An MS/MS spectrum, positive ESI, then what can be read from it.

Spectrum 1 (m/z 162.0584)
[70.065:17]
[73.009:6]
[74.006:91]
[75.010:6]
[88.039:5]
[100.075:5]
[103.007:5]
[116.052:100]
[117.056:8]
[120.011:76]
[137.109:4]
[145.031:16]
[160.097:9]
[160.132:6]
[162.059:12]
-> Likely formula C6H11NO2S ([M+H]+, ion C6H12NO2S+). Observed at 0.3 min.
Fragment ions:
70.065 C4H8N+
73.009 C3H5S+
74.006 C2H4NS+
88.039 C3H6NO2+
100.075 C5H10NO+
116.052 C5H10NS+
120.011 C3H6NO2S+
145.031 C6H9O2S+
162.059 C6H12NO2S+ (precursor)

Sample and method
Sample origin: Homo sapiens
Acquired on: maXis
Method: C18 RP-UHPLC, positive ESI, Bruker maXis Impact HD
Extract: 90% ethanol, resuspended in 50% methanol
Material: feces (swab extract)
Title: feeding study
Tags: human, fecal, swab wash test
